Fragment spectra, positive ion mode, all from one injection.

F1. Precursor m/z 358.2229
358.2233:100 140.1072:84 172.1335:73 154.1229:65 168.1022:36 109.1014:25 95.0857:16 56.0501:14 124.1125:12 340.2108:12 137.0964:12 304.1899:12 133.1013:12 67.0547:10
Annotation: Ion C18H32NO6+; neutral C18H31NO6, RDBE 4; structure open. Observed at 4.5 min.
Fragment ions: 358.2233 precursor; 304.1899 C18H26NO3+ (3 H2O lost); 172.1335 C9H18NO2+; 168.1022 C9H14NO2+; 154.1229 C9H16NO+; 140.1072 C8H14NO+; 137.0964 C9H13O+; 133.1013 C10H13+; 124.1125 C8H14N+; 109.1014 C8H13+; 95.0857 C7H11+; 67.0547 C5H7+; 56.0501 C3H6N+

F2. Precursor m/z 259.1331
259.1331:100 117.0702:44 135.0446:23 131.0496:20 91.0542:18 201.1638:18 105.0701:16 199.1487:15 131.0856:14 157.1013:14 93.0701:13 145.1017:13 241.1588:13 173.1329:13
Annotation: Composition C16H19O3+; not identified further. Observed at 4.1 min.
Fragment ions: 259.1331 precursor; 173.1329 C13H17+ (C3H2O3 lost); 157.1013 C12H13+; 145.1017 C11H13+; 135.0446 C8H7O2+; 131.0856 C10H11+; 131.0496 C9H7O+; 117.0702 C9H9+; 105.0701 C8H9+; 93.0701 C7H9+; 91.0542 C7H7+

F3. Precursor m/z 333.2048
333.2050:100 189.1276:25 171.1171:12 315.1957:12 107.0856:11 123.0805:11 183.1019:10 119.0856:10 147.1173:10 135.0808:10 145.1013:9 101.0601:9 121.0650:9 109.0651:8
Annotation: Composition C20H29O4+; not identified further. Observed at 4.2 min.
Fragment ions: 333.2050 precursor; 315.1957 C20H27O3+ (H2O lost); 189.1276 C13H17O+; 183.1019 C10H15O3+; 171.1171 C13H15+; 147.1173 C11H15+; 145.1013 C11H13+; 135.0808 C9H11O+; 123.0805 C8H11O+; 121.0650 C8H9O+; 119.0856 C9H11+; 109.0651 C7H9O+; 107.0856 C8H11+; 101.0601 C5H9O2+

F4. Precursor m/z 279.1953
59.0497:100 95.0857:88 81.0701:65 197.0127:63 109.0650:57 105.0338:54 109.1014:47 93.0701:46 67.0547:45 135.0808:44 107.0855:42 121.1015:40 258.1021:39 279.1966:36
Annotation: Likely formula C17H26O3 ([M+H]+, ion C17H27O3+). Observed at 4.3 min.
Fragment ions: 279.1966 precursor; 135.0808 C9H11O+; 121.1015 C9H13+; 109.1014 C8H13+; 109.0650 C7H9O+; 107.0855 C8H11+; 105.0338 C7H5O+; 95.0857 C7H11+; 93.0701 C7H9+; 81.0701 C6H9+; 67.0547 C5H7+; 59.0497 C3H7O+

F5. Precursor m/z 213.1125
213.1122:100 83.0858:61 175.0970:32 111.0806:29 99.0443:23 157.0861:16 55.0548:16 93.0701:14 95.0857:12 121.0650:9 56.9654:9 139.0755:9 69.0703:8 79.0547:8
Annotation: Composition C11H17O4+; not identified further. Observed at 4.3 min.
Fragment ions: 213.1122 precursor; 175.0970 C8H15O4+ (C3H2 lost); 157.0861 C8H13O3+ (C3H4O lost); 139.0755 C8H11O2+ (C3H6O2 lost); 121.0650 C8H9O+ (C3H8O3 lost); 111.0806 C7H11O+; 99.0443 C5H7O2+; 95.0857 C7H11+; 93.0701 C7H9+; 83.0858 C6H11+; 79.0547 C6H7+; 69.0703 C5H9+; 55.0548 C4H7+

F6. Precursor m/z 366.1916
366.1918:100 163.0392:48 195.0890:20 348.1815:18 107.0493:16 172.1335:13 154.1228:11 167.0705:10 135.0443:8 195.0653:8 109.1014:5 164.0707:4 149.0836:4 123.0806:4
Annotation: Best formula C19H27NO6 as [M+H]+; not identified further. Observed at 4.4 min.
Fragment ions: 366.1918 precursor; 348.1815 C19H26NO5+ (H2O lost); 195.0890 C10H13NO3+•; 195.0653 C10H11O4+; 172.1335 C9H18NO2+; 167.0705 C9H11O3+; 164.0707 C9H10NO2+; 163.0392 C9H7O3+; 154.1228 C9H16NO+; 135.0443 C8H7O2+; 123.0806 C8H11O+; 109.1014 C8H13+; 107.0493 C7H7O+

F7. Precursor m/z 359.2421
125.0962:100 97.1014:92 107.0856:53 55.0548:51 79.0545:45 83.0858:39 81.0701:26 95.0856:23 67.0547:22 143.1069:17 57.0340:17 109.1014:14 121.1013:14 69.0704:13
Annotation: Tentative composition C19H35O6+. Another ion of the same compound would help confirm this. Observed at 4.2 min.
Fragment ions: 143.1069 C8H15O2+; 125.0962 C8H13O+; 121.1013 C9H13+; 109.1014 C8H13+; 107.0856 C8H11+; 97.1014 C7H13+; 95.0856 C7H11+; 83.0858 C6H11+; 81.0701 C6H9+; 79.0545 C6H7+; 69.0704 C5H9+; 67.0547 C5H7+; 57.0340 C3H5O+; 55.0548 C4H7+

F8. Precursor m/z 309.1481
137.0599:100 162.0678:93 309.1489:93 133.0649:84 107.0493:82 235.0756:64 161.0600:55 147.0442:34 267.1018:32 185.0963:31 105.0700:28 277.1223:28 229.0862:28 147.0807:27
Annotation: Composition C20H21O3+; not identified further. Observed at 4.1 min.
Fragment ions: 309.1489 precursor; 277.1223 C19H17O2+ (CH4O lost); 267.1018 C17H15O3+ (C3H6 lost); 235.0756 C16H11O2+ (C4H10O lost); 229.0862 C14H13O3+ (C6H8 lost); 185.0963 C13H13O+; 162.0678 C10H10O2+•; 161.0600 C10H9O2+; 147.0807 C10H11O+; 147.0442 C9H7O2+; 137.0599 C8H9O2+; 133.0649 C9H9O+; 107.0493 C7H7O+; 105.0700 C8H9+

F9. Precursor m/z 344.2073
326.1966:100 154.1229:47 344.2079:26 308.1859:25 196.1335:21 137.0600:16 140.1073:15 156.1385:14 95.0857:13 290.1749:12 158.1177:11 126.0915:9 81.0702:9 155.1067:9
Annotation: Likely formula C17H29NO6 ([M+H]+, ion C17H30NO6+). Observed at 4.0 min.
Fragment ions: 344.2079 precursor; 326.1966 C17H28NO5+ (H2O lost); 308.1859 C17H26NO4+ (2 H2O lost); 290.1749 C17H24NO3+ (3 H2O lost); 196.1335 C11H18NO2+; 158.1177 C8H16NO2+; 156.1385 C9H18NO+; 155.1067 C9H15O2+; 154.1229 C9H16NO+; 140.1073 C8H14NO+; 137.0600 C8H9O2+; 126.0915 C7H12NO+; 95.0857 C7H11+; 81.0702 C6H9+

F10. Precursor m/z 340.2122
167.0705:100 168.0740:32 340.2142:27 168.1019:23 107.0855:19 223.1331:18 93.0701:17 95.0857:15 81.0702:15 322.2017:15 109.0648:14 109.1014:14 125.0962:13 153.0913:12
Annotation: Composition C18H30NO5+; not identified further. Observed at 4.2 min.
Fragment ions: 340.2142 precursor; 322.2017 C18H28NO4+ (H2O lost); 223.1331 C13H19O3+; 168.1019 C9H14NO2+; 167.0705 C9H11O3+; 153.0913 C9H13O2+; 125.0962 C8H13O+; 109.1014 C8H13+; 109.0648 C7H9O+; 107.0855 C8H11+; 95.0857 C7H11+; 93.0701 C7H9+; 81.0702 C6H9+

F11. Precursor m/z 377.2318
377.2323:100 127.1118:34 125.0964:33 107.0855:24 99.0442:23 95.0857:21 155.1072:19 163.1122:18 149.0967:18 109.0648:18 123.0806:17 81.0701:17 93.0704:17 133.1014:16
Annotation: Tentative composition C22H33O5+. Observed at 4.1 min.
Fragment ions: 377.2323 precursor; 163.1122 C11H15O+; 155.1072 C9H15O2+; 149.0967 C10H13O+; 133.1014 C10H13+; 127.1118 C8H15O+; 125.0964 C8H13O+; 123.0806 C8H11O+; 109.0648 C7H9O+; 107.0855 C8H11+; 99.0442 C5H7O2+; 95.0857 C7H11+; 93.0704 C7H9+; 81.0701 C6H9+

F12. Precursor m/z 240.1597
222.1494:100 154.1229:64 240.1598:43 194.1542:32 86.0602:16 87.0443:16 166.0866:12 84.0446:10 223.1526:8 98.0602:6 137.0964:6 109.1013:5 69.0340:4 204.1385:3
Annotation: Composition C13H22NO3+; not identified further. Observed at 4.5 min.
Fragment ions: 240.1598 precursor; 222.1494 C13H20NO2+ (H2O lost); 194.1542 C12H20NO+ (CH2O2 lost); 166.0866 C9H12NO2+ (C4H10O lost); 154.1229 C9H16NO+ (C4H6O2 lost); 137.0964 C9H13O+; 109.1013 C8H13+; 98.0602 C5H8NO+; 87.0443 C4H7O2+; 86.0602 C4H8NO+; 84.0446 C4H6NO+

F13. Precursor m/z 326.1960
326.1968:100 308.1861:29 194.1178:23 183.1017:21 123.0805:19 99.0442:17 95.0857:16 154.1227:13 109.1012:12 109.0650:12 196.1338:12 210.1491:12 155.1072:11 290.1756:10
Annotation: Tentative composition C17H28NO5+. Observed at 4.0 min.
Fragment ions: 326.1968 precursor; 308.1861 C17H26NO4+ (H2O lost); 290.1756 C17H24NO3+ (2 H2O lost); 210.1491 C12H20NO2+; 196.1338 C11H18NO2+; 194.1178 C11H16NO2+; 183.1017 C10H15O3+; 155.1072 C9H15O2+; 154.1227 C9H16NO+; 123.0805 C8H11O+; 109.1012 C8H13+; 109.0650 C7H9O+; 99.0442 C5H7O2+; 95.0857 C7H11+

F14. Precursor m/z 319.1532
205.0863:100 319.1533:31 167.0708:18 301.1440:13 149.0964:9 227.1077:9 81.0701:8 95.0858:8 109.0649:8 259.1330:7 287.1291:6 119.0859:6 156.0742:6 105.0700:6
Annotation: Composition C18H23O5+; not identified further. Observed at 4.4 min.
Fragment ions: 319.1533 precursor; 301.1440 C18H21O4+ (H2O lost); 287.1291 C17H19O4+ (CH4O lost); 259.1330 C16H19O3+ (C2H4O2 lost); 227.1077 C15H15O2+ (C3H8O3 lost); 205.0863 C12H13O3+; 167.0708 C9H11O3+; 149.0964 C10H13O+; 119.0859 C9H11+; 109.0649 C7H9O+; 105.0700 C8H9+; 95.0858 C7H11+; 81.0701 C6H9+

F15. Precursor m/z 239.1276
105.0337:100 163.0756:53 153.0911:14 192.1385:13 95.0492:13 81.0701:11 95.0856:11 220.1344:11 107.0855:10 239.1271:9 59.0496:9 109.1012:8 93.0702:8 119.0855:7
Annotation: Likely formula C13H18O4 ([M+H]+, ion C13H19O4+). Likely class: Benzene and substituted derivatives. Observed at 4.2 min.
Fragment ions: 239.1271 precursor; 163.0756 C10H11O2+ (C3H8O2 lost); 153.0911 C9H13O2+ (C4H6O2 lost); 119.0855 C9H11+; 109.1012 C8H13+; 107.0855 C8H11+; 105.0337 C7H5O+; 95.0856 C7H11+; 95.0492 C6H7O+; 93.0702 C7H9+; 81.0701 C6H9+; 59.0496 C3H7O+

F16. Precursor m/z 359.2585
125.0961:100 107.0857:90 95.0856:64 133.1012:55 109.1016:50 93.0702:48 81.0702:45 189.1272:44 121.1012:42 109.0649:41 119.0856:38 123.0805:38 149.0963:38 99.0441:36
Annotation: Tentative composition C23H35O3+. Observed at 4.2 min.
Fragment ions: 189.1272 C13H17O+; 149.0963 C10H13O+; 133.1012 C10H13+; 125.0961 C8H13O+; 123.0805 C8H11O+; 121.1012 C9H13+; 119.0856 C9H11+; 109.1016 C8H13+; 109.0649 C7H9O+; 107.0857 C8H11+; 99.0441 C5H7O2+; 95.0856 C7H11+; 93.0702 C7H9+; 81.0702 C6H9+

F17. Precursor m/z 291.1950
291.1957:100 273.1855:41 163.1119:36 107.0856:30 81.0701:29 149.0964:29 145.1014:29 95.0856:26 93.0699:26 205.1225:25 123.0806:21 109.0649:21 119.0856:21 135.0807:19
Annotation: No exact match. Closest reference: FA 18:4;O ([M+H-H2O]+ 275.2006), shifted by +15.9949 (+O). That gives C18H27O3+. The link is tentative. Observed at 4.1 min.
Fragment ions: 291.1957 precursor; 273.1855 C18H25O2+ (H2O lost); 163.1119 C11H15O+; 149.0964 C10H13O+; 145.1014 C11H13+; 135.0807 C9H11O+; 123.0806 C8H11O+; 119.0856 C9H11+; 109.0649 C7H9O+; 107.0856 C8H11+; 95.0856 C7H11+; 93.0699 C7H9+; 81.0701 C6H9+

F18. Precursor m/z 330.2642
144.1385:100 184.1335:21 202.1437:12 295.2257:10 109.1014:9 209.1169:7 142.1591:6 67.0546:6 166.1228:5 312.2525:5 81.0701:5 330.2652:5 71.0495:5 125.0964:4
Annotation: Tentative composition C18H36NO4+. Observed at 4.1 min.
Fragment ions: 330.2652 precursor; 312.2525 C18H34NO3+ (H2O lost); 202.1437 C10H20NO3+; 184.1335 C10H18NO2+; 166.1228 C10H16NO+; 144.1385 C8H18NO+; 142.1591 C9H20N+; 125.0964 C8H13O+; 109.1014 C8H13+; 81.0701 C6H9+; 71.0495 C4H7O+; 67.0546 C5H7+

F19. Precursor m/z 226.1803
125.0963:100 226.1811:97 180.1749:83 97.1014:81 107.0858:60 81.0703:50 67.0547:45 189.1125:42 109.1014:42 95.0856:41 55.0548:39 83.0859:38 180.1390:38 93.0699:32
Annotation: Composition C13H24NO2+; not identified further. Observed at 4.3 min.
Fragment ions: 226.1811 precursor; 180.1749 C12H22N+ (CH2O2 lost); 180.1390 C11H18NO+ (C2H6O lost); 125.0963 C8H13O+; 109.1014 C8H13+; 107.0858 C8H11+; 97.1014 C7H13+; 95.0856 C7H11+; 93.0699 C7H9+; 83.0859 C6H11+; 81.0703 C6H9+; 67.0547 C5H7+; 55.0548 C4H7+

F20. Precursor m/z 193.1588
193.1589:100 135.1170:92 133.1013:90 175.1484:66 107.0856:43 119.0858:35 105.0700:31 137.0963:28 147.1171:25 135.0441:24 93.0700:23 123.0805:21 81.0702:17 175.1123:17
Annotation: Composition C13H21O+; not identified further. Observed at 4.1 min.
Fragment ions: 193.1589 precursor; 175.1484 C13H19+ (H2O lost); 147.1171 C11H15+ (C2H6O lost); 137.0963 C9H13O+ (C4H8 lost); 135.1170 C10H15+ (C3H6O lost); 133.1013 C10H13+ (C3H8O lost); 123.0805 C8H11O+ (C5H10 lost); 119.0858 C9H11+ (C4H10O lost); 107.0856 C8H11+ (C5H10O lost); 105.0700 C8H9+ (C5H12O lost); 93.0700 C7H9+; 81.0702 C6H9+

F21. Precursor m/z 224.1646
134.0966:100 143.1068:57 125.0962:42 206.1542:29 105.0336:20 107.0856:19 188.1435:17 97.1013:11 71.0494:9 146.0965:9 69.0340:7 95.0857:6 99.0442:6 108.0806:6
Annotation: Composition C13H22NO2+; not identified further. Observed at 4.2 min.
Fragment ions: 206.1542 C13H20NO+ (H2O lost); 188.1435 C13H18N+ (2 H2O lost); 146.0965 C10H12N+ (C3H10O2 lost); 143.1068 C8H15O2+ (C5H7N lost); 134.0966 C9H12N+ (C4H10O2 lost); 125.0962 C8H13O+ (C5H9NO lost); 108.0806 C7H10N+; 107.0856 C8H11+; 105.0336 C7H5O+; 99.0442 C5H7O2+; 97.1013 C7H13+; 95.0857 C7H11+; 71.0494 C4H7O+; 69.0340 C4H5O+

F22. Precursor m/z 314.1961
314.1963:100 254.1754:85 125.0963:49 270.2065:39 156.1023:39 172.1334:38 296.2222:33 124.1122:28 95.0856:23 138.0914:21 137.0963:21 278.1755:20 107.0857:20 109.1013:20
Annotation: Tentative composition C16H28NO5+. Observed at 4.1 min.
Fragment ions: 314.1963 precursor; 278.1755 C16H24NO3+ (2 H2O lost); 270.2065 C15H28NO3+ (CO2 lost); 254.1754 C14H24NO3+ (C2H4O2 lost); 172.1334 C9H18NO2+; 156.1023 C8H14NO2+; 138.0914 C8H12NO+; 137.0963 C9H13O+; 125.0963 C8H13O+; 124.1122 C8H14N+; 109.1013 C8H13+; 107.0857 C8H11+; 95.0856 C7H11+

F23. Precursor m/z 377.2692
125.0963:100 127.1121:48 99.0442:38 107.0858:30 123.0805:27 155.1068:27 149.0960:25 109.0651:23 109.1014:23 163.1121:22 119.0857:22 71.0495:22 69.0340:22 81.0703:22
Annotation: Tentative composition C23H37O4+. Another ion of the same compound would help confirm this. Observed at 4.3 min.
Fragment ions: 163.1121 C11H15O+; 155.1068 C9H15O2+; 149.0960 C10H13O+; 127.1121 C8H15O+; 125.0963 C8H13O+; 123.0805 C8H11O+; 119.0857 C9H11+; 109.1014 C8H13+; 109.0651 C7H9O+; 107.0858 C8H11+; 99.0442 C5H7O2+; 81.0703 C6H9+; 71.0495 C4H7O+; 69.0340 C4H5O+

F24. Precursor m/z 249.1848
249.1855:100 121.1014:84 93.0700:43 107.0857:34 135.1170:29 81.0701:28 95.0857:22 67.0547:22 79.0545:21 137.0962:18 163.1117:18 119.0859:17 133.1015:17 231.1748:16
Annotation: Composition C16H25O2+; not identified further. Observed at 4.4 min.
Fragment ions: 249.1855 precursor; 231.1748 C16H23O+ (H2O lost); 163.1117 C11H15O+ (C5H10O lost); 137.0962 C9H13O+; 135.1170 C10H15+; 133.1015 C10H13+; 121.1014 C9H13+; 119.0859 C9H11+; 107.0857 C8H11+; 95.0857 C7H11+; 93.0700 C7H9+; 81.0701 C6H9+; 79.0545 C6H7+; 67.0547 C5H7+

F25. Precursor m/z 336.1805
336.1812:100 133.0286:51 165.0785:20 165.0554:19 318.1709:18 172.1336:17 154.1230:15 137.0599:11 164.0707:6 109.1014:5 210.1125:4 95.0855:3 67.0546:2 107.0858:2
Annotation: Likely formula C18H25NO5 ([M+H]+, ion C18H26NO5+). Observed at 4.4 min.
Fragment ions: 336.1812 precursor; 318.1709 C18H24NO4+ (H2O lost); 210.1125 C11H16NO3+; 172.1336 C9H18NO2+; 165.0785 C9H11NO2+•; 165.0554 C9H9O3+; 164.0707 C9H10NO2+; 154.1230 C9H16NO+; 137.0599 C8H9O2+; 133.0286 C8H5O2+; 109.1014 C8H13+; 107.0858 C8H11+; 95.0855 C7H11+; 67.0546 C5H7+

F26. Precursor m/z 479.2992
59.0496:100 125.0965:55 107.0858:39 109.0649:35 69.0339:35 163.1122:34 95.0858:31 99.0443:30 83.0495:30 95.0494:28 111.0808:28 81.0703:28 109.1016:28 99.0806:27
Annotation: Composition C27H43O7+; not identified further. Observed at 4.5 min.
Fragment ions: 163.1122 C11H15O+; 125.0965 C8H13O+; 111.0808 C7H11O+; 109.1016 C8H13+; 109.0649 C7H9O+; 107.0858 C8H11+; 99.0806 C6H11O+; 99.0443 C5H7O2+; 95.0858 C7H11+; 95.0494 C6H7O+; 83.0495 C5H7O+; 81.0703 C6H9+; 69.0339 C4H5O+; 59.0496 C3H7O+

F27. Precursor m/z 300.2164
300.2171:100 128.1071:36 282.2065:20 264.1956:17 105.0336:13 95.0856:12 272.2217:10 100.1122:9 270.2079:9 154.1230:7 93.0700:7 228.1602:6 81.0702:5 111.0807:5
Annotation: Tentative composition C16H30NO4+. Observed at 4.2 min.
Fragment ions: 300.2171 precursor; 282.2065 C16H28NO3+ (H2O lost); 272.2217 C15H30NO3+ (CO lost); 270.2079 C15H28NO3+ (CH2O lost); 264.1956 C16H26NO2+ (2 H2O lost); 228.1602 C12H22NO3+ (C4H8O lost); 154.1230 C9H16NO+; 128.1071 C7H14NO+; 111.0807 C7H11O+; 105.0336 C7H5O+; 100.1122 C6H14N+; 95.0856 C7H11+; 93.0700 C7H9+; 81.0702 C6H9+

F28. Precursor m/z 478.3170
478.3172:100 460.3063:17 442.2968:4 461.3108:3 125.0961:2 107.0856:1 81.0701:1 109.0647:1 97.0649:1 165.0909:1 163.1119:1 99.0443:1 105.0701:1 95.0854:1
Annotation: Tentative composition C27H44NO6+. Observed at 4.2 min.
Fragment ions: 478.3172 precursor; 460.3063 C27H42NO5+ (H2O lost); 442.2968 C27H40NO4+ (2 H2O lost); 165.0909 C10H13O2+; 163.1119 C11H15O+; 125.0961 C8H13O+; 109.0647 C7H9O+; 107.0856 C8H11+; 105.0701 C8H9+; 99.0443 C5H7O2+; 97.0649 C6H9O+; 95.0854 C7H11+; 81.0701 C6H9+

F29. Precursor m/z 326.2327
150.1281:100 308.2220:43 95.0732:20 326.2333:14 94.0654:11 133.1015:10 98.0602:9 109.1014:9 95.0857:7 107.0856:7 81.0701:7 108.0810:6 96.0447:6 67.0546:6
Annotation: Composition C18H32NO4+; not identified further. Observed at 4.3 min.
Fragment ions: 326.2333 precursor; 308.2220 C18H30NO3+ (H2O lost); 150.1281 C10H16N+; 133.1015 C10H13+; 109.1014 C8H13+; 108.0810 C7H10N+; 107.0856 C8H11+; 98.0602 C5H8NO+; 96.0447 C5H6NO+; 95.0857 C7H11+; 94.0654 C6H8N+; 81.0701 C6H9+; 67.0546 C5H7+

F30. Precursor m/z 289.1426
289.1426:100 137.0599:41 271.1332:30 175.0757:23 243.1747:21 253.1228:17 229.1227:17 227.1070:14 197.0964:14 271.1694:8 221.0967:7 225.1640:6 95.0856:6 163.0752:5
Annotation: Tentative composition C17H21O4+. Observed at 4.5 min.
Fragment ions: 289.1426 precursor; 271.1332 C17H19O3+ (H2O lost); 253.1228 C17H17O2+ (2 H2O lost); 229.1227 C15H17O2+ (C2H4O2 lost); 227.1070 C15H15O2+ (C2H6O2 lost); 221.0967 C16H13O+ (CH8O3 lost); 197.0964 C14H13O+ (C3H8O3 lost); 175.0757 C11H11O2+; 163.0752 C10H11O2+; 137.0599 C8H9O2+; 95.0856 C7H11+

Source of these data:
Source: Homo sapiens
Mass spectrometer: Q Exactive
Method: C18 RP-UHPLC Q Exactive positive
Material: feces
Swab type: S3
Extract: 100% water
Title: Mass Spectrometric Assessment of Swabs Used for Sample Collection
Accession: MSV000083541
